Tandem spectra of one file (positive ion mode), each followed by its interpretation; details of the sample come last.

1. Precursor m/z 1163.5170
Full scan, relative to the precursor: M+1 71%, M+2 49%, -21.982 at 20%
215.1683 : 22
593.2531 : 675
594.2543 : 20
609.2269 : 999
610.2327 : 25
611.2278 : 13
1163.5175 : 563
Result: Unassigned. Retention 72 s.

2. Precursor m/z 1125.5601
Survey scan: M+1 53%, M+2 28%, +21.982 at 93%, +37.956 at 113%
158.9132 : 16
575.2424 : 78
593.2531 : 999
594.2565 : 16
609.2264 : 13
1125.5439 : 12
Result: No confident match or formula. Retention 74 s.

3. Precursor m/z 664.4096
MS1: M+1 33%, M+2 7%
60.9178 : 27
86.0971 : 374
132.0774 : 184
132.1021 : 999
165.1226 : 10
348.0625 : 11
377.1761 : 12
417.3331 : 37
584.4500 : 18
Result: Not annotated. Retention 74 s.

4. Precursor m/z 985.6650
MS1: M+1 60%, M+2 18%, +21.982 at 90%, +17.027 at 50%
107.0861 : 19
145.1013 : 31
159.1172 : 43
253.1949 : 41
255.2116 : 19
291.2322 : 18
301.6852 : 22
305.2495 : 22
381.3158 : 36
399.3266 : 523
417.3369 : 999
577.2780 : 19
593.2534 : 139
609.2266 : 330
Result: Unknown. Retention 75 s.

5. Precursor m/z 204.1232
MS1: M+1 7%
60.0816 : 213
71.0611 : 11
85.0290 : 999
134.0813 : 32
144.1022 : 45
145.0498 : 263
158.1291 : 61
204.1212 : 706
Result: Not annotated. Retention 81 s.

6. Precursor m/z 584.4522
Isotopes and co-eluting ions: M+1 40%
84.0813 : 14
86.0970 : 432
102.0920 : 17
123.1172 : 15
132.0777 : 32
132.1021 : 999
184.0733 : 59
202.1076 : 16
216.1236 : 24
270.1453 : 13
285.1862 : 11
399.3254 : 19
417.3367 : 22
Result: No confident match or formula. Retention 84 s.

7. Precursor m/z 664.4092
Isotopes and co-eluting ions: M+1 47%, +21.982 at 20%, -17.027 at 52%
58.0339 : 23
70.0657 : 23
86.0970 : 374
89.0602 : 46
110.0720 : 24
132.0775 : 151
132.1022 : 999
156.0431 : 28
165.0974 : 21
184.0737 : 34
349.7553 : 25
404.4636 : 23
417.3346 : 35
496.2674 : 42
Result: No annotation. Retention 86 s.

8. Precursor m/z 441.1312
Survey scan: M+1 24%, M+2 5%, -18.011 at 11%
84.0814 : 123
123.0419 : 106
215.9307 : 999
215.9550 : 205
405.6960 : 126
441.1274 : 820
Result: Unassigned. Retention 90 s.

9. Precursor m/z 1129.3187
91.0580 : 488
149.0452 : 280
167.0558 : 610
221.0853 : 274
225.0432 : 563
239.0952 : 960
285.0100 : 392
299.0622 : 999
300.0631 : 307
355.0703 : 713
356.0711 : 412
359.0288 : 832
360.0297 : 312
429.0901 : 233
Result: No confident match or formula. Retention 100 s.

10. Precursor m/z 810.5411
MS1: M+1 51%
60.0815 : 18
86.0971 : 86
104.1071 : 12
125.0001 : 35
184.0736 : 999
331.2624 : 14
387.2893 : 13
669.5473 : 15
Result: No confident match or formula. Retention 462 s.

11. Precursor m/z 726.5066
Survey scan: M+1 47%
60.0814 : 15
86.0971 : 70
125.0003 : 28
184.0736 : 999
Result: Ion C40H73NO8P+, likely [M+H]+ of C40H72NO8P; structure open. Retention 498 s.
Annotated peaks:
- 86.0971 C5H12N+
- 184.0736 C5H15NO4P+

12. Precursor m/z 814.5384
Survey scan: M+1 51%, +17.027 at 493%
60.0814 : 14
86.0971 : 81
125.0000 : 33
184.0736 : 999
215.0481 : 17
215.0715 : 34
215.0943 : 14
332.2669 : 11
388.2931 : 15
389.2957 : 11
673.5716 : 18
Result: The ion is best explained as C47H77NO8P+. Retention 498 s.
Annotated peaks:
- 86.0971 C5H12N+
- 184.0736 C5H15NO4P+

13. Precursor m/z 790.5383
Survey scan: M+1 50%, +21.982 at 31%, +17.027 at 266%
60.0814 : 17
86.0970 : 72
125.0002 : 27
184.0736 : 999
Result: Best ion formula, uncertain: C45H77NO8P+. Retention 514 s.
Annotated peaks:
- 86.0970 C5H12N+
- 184.0736 C5H15NO4P+

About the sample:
Species: Danio rerio
MS platform: Thermo Q Exactive HF-X Orbitrap
Preparation in this study: Whole zebrafish (4 weeks) homogenized in MTBE/methanol/water; upper phase dried, reconstituted in IPA. Reversed-phase C18 UPLC, Q Exactive, positive/negative switching, data-dependent MS/MS; LipidSearch.
Sample metadata: genotype: wild type; method: reversed phase C18, positive/negative switching, lipidomics; time: 4 weeks; material: muscle; chromatography: Reversed phase; ACQUITY UPLC BEH C18 (100 x 2.1mm,1.7um)
Title: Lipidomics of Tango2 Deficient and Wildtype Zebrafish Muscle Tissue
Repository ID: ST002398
